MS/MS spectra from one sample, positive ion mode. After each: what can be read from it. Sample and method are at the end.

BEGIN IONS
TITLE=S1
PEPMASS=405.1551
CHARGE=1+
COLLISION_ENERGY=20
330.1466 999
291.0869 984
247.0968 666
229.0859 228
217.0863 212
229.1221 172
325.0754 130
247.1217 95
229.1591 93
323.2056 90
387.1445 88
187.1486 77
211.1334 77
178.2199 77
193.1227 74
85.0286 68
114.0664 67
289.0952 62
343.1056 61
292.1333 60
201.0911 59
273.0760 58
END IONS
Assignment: Ion formula C21H25O8+; adduct and structure open. Confidence 0.96.
Peaks:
85.0286 C4H5O2+
187.1486 C14H19+
193.1227 C12H17O2+
201.0911 C13H13O2+
211.1334 C12H19O3+
217.0863 C13H13O3+
229.0859 C14H13O3+
229.1221 C15H17O2+
229.1591 C16H21O+
247.0968 C14H15O4+
273.0760 C15H13O5+
291.0869 C15H15O6+
330.1466 C19H22O5+•
387.1445 C21H23O7+ (H2O lost)

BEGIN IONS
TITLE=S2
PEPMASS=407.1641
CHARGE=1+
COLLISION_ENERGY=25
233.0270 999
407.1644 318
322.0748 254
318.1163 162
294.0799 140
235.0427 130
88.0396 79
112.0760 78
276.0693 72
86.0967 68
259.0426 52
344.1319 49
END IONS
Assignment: C20H27N2O5S+; most likely C20H26N2O5S as [M+H]+. No structure assigned. Confidence 0.96.
Peaks:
86.0967 C5H12N+
88.0396 C3H6NO2+
112.0760 C6H10NO+
233.0270 C12H9O3S+
235.0427 C12H11O3S+
259.0426 C14H11O3S+
276.0693 C14H14NO3S+
294.0799 C14H16NO4S+
318.1163 C17H20NO3S+ (C3H7NO2 lost)
322.0748 C15H16NO5S+ (C5H11N lost)
344.1319 C19H22NO3S+ (CH5NO2 lost)
407.1644 C20H27N2O5S+ precursor

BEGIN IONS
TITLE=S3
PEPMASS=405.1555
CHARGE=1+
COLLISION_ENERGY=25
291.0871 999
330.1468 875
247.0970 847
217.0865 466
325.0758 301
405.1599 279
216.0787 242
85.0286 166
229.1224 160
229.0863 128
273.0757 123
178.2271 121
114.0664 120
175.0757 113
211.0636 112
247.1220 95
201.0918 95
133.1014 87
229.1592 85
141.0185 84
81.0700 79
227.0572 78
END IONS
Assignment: Ion formula C21H25O8+; adduct and structure open. Confidence 0.96.
Peaks:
81.0700 C6H9+
85.0286 C4H5O2+
133.1014 C10H13+
141.0185 C6H5O4+
175.0757 C11H11O2+
201.0918 C13H13O2+
216.0787 C13H12O3+•
217.0865 C13H13O3+
229.0863 C14H13O3+
229.1224 C15H17O2+
229.1592 C16H21O+
247.0970 C14H15O4+
273.0757 C15H13O5+
291.0871 C15H15O6+
330.1468 C19H22O5+•
405.1599 C21H25O8+ precursor

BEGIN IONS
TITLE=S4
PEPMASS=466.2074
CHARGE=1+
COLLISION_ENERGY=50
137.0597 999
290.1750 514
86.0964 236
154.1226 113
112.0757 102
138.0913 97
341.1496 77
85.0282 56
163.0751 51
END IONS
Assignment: C23H32NO9+; most likely C23H31NO9 as [M+H]+. No structure assigned. Confidence 0.99.
Candidates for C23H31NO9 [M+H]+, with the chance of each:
10% COc1cc(CCC=CC(=O)N2CCCCC2)ccc1OC1OC(C(=O)O)C(O)C(O)C1O (in silico)
90% none of these
Peaks:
85.0282 C4H5O2+
86.0964 C5H12N+
112.0757 C6H10NO+
137.0597 C8H9O2+
138.0913 C8H12NO+
154.1226 C9H16NO+
163.0751 C10H11O2+
290.1750 C17H24NO3+

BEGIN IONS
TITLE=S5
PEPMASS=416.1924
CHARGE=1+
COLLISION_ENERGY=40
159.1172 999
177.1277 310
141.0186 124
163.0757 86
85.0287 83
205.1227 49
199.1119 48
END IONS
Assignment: C19H30NO9+; most likely C19H26O9 as [M+NH4]+. No structure assigned. Confidence 0.90.
Peaks:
85.0287 C4H5O2+
141.0186 C6H5O4+
159.1172 C12H15+
163.0757 C10H11O2+
177.1277 C12H17O+
199.1119 C14H15O+
205.1227 C13H17O2+

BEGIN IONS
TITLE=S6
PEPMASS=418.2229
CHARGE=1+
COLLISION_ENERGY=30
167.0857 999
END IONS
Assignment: Ion formula C23H32NO6+; adduct and structure open. Confidence 0.99.
Peaks:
167.0857 C13H11+

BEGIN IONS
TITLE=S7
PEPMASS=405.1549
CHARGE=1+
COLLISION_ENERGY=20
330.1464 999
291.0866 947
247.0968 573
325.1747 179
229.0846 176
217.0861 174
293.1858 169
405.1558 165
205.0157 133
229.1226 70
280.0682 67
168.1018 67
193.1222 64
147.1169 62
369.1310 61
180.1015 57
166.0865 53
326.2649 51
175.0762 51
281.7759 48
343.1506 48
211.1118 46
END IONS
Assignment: Ion formula C21H25O8+; adduct and structure open. Confidence 0.96.
Peaks:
147.1169 C11H15+
175.0762 C11H11O2+
193.1222 C12H17O2+
211.1118 C15H15O+
217.0861 C13H13O3+
229.1226 C15H17O2+
247.0968 C14H15O4+
291.0866 C15H15O6+
330.1464 C19H22O5+•
405.1558 C21H25O8+ precursor

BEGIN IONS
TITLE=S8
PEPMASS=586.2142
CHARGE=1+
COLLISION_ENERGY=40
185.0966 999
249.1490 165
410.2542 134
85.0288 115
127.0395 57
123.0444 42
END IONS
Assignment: C26H36NO14+; most likely C26H32O14 as [M+NH4]+. No structure assigned. Confidence 0.94.
Peaks:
85.0288 C4H5O2+
123.0444 C7H7O2+
127.0395 C6H7O3+
185.0966 C13H13O+
249.1490 C15H21O3+

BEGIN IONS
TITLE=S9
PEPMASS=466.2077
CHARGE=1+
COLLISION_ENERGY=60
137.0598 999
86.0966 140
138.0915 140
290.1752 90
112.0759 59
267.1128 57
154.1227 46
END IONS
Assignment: C23H32NO9+; most likely C23H31NO9 as [M+H]+. No structure assigned. Confidence 0.99.
Candidates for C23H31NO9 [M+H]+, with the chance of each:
10% COc1cc(CCC=CC(=O)N2CCCCC2)ccc1OC1OC(C(=O)O)C(O)C(O)C1O (in silico)
90% none of these
Peaks:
86.0966 C5H12N+
112.0759 C6H10NO+
137.0598 C8H9O2+
138.0915 C8H12NO+
154.1227 C9H16NO+
290.1752 C17H24NO3+

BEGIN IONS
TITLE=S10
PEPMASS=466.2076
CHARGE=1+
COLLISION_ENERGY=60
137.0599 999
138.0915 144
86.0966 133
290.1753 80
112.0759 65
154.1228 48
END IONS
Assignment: C23H32NO9+; most likely C23H31NO9 as [M+H]+. No structure assigned. Confidence 0.99.
Candidates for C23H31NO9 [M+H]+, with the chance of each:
10% COc1cc(CCC=CC(=O)N2CCCCC2)ccc1OC1OC(C(=O)O)C(O)C(O)C1O (in silico)
90% none of these
Peaks:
86.0966 C5H12N+
112.0759 C6H10NO+
137.0599 C8H9O2+
138.0915 C8H12NO+
154.1228 C9H16NO+
290.1753 C17H24NO3+

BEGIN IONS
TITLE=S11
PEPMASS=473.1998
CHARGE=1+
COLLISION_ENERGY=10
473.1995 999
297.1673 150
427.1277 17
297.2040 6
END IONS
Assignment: Ion formula C20H34NaO11+; adduct and structure open. Confidence 0.93.
Peaks:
297.1673 C14H26NaO5+
297.2040 C15H30NaO4+
473.1995 C20H34NaO11+ precursor

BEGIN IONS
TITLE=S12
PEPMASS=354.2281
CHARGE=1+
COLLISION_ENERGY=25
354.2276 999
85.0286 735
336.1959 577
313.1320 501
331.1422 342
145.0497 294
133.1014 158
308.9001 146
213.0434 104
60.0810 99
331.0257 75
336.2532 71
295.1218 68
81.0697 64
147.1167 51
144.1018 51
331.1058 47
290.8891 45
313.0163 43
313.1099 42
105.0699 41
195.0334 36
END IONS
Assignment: acylcarnitine; CAR 12:3;O; C19H31NO5; [M+H]+. Only the carbons, unsaturation and extra oxygens of the chain are known.
Peaks:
60.0810 C3H10N+
81.0697 C6H9+
85.0286 C4H5O2+
105.0699 C8H9+
133.1014 C10H13+
144.1018 C7H14NO2+
145.0497 C6H9O4+
147.1167 C11H15+
354.2276 C19H32NO5+ precursor

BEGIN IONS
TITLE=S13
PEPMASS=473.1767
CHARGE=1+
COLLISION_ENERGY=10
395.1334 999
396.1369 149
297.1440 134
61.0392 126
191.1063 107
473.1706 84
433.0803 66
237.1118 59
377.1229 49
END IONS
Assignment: Ion formula C20H29N2O11+; adduct and structure open. Another ion of the same compound would help confirm this. Confidence 0.92.
Peaks:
191.1063 C12H15O2+
237.1118 C13H17O4+
297.1440 C14H21N2O5+
377.1229 C19H21O8+ (CH8N2O3 lost)
395.1334 C19H23O9+ (CH6N2O2 lost)

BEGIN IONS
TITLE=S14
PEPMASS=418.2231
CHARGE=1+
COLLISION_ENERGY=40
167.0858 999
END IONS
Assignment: Ion formula C23H32NO6+; adduct and structure open. Confidence 0.99.
Peaks:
167.0858 C13H11+

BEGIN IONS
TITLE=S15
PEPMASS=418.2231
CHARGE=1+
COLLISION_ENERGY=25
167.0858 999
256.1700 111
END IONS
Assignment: Ion formula C23H32NO6+; adduct and structure open. Confidence 0.99.
Peaks:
167.0858 C13H11+
256.1700 C17H22NO+

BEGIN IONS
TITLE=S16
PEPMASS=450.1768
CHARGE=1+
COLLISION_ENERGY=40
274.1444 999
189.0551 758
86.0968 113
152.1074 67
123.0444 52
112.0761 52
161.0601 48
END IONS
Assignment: C22H28NO9+; most likely C22H27NO9 as [M+H]+. No structure assigned. Confidence 0.97.
Candidates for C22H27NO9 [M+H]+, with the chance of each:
17% O=C(O)C1OC(Oc2cc(C=CC=CC(=O)N3CCCCC3)ccc2O)C(O)C(O)C1O
6% O=C(O)C1OC(Oc2ccc(C=CC=CC(=O)N3CCCCC3)cc2O)C(O)C(O)C1O (in silico)
77% none of these
Peaks:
86.0968 C5H12N+
112.0761 C6H10NO+
123.0444 C7H7O2+
152.1074 C9H14NO+
161.0601 C10H9O2+
189.0551 C11H9O3+
274.1444 C16H20NO3+

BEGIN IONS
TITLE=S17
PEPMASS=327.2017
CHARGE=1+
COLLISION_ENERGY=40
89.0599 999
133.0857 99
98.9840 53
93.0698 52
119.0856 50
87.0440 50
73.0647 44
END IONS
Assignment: [M+H]+ of C14H30O8: heptaethylene glycol, OCCOCCOCCOCCOCCOCCOCCO. Confidence 0.93.
Candidates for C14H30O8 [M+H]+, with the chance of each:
93% heptaethylene glycol, OCCOCCOCCOCCOCCOCCOCCO
7% none of these
Peaks:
73.0647 C4H9O+
87.0440 C4H7O2+
89.0599 C4H9O2+
93.0698 C7H9+
119.0856 C9H11+
133.0857 C6H13O3+

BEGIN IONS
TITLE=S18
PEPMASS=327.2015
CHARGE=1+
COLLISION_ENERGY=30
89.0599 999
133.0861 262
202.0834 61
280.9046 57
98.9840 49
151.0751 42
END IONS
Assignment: [M+H]+ of C14H30O8: heptaethylene glycol, OCCOCCOCCOCCOCCOCCOCCO. Confidence 0.93.
Candidates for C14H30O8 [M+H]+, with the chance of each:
93% heptaethylene glycol, OCCOCCOCCOCCOCCOCCOCCO
7% none of these
Peaks:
89.0599 C4H9O2+
133.0861 C6H13O3+
151.0751 C9H11O2+

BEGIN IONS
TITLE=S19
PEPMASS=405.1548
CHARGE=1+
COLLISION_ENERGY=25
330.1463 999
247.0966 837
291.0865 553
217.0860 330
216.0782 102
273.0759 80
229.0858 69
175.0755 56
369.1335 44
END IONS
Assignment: Ion formula C21H25O8+; adduct and structure open. Confidence 0.96.
Peaks:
175.0755 C11H11O2+
216.0782 C13H12O3+•
217.0860 C13H13O3+
229.0858 C14H13O3+
247.0966 C14H15O4+
273.0759 C15H13O5+
291.0865 C15H15O6+
330.1463 C19H22O5+•
369.1335 C21H21O6+ (2 H2O lost)

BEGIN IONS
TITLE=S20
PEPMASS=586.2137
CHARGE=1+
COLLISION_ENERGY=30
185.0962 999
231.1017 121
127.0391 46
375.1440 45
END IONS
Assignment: C26H36NO14+; most likely C26H32O14 as [M+NH4]+. No structure assigned. Confidence 0.99.
Peaks:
127.0391 C6H7O3+
185.0962 C13H13O+
231.1017 C14H15O3+
375.1440 C20H23O7+

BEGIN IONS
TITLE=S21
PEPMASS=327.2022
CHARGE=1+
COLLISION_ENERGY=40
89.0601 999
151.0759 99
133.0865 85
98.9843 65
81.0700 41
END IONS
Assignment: [M+H]+ of C14H30O8: heptaethylene glycol, OCCOCCOCCOCCOCCOCCOCCO. Confidence 0.94.
Candidates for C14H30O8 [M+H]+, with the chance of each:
94% heptaethylene glycol, OCCOCCOCCOCCOCCOCCOCCO
6% none of these
Peaks:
81.0700 C6H9+
89.0601 C4H9O2+
133.0865 C6H13O3+
151.0759 C9H11O2+

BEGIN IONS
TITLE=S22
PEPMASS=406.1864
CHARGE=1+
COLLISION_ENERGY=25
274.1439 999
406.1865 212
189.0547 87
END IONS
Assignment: C21H28NO7+; most likely C21H27NO7 as [M+H]+. No structure assigned. Confidence 0.98.
Candidates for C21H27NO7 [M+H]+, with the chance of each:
9% O=C(C=CC=Cc1ccc(OC2OCC(O)C(O)C2O)c(O)c1)N1CCCCC1 (in silico)
8% O=C(C=CC=Cc1ccc(O)c(OC2OCC(O)C(O)C2O)c1)N1CCCCC1 (in silico)
83% none of these
Peaks:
189.0547 C11H9O3+
274.1439 C16H20NO3+
406.1865 C21H28NO7+ precursor

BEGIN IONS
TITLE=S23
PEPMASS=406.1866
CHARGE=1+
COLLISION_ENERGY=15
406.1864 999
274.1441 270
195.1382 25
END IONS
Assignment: Ion formula C21H28NO7+; adduct and structure open. Confidence 1.00.
Peaks:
195.1382 C12H19O2+
274.1441 C16H20NO3+
406.1864 C21H28NO7+ precursor

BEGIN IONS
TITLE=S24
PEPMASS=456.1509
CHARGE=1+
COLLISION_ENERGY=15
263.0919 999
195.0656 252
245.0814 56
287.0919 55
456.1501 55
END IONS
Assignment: C20H26NO11+; most likely C20H22O11 as [M+NH4]+. No structure assigned. Confidence 0.99.
Peaks:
195.0656 C10H11O4+
245.0814 C14H13O4+
263.0919 C14H15O5+
287.0919 C16H15O5+
456.1501 C20H26NO11+ precursor

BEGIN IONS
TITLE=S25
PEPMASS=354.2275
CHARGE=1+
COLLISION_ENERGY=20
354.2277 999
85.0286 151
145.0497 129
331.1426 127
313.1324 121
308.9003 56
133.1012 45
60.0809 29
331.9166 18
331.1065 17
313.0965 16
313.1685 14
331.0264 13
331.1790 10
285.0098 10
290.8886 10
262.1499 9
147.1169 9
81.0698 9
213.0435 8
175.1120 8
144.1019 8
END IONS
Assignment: acylcarnitine; CAR 12:3;O; C19H31NO5; [M+H]+.
Peaks:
60.0809 C3H10N+
81.0698 C6H9+
85.0286 C4H5O2+
133.1012 C10H13+
144.1019 C7H14NO2+
145.0497 C6H9O4+
147.1169 C11H15+
175.1120 C12H15O+
354.2277 C19H32NO5+ precursor

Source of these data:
Species named by the depositors: Homo sapiens
Title: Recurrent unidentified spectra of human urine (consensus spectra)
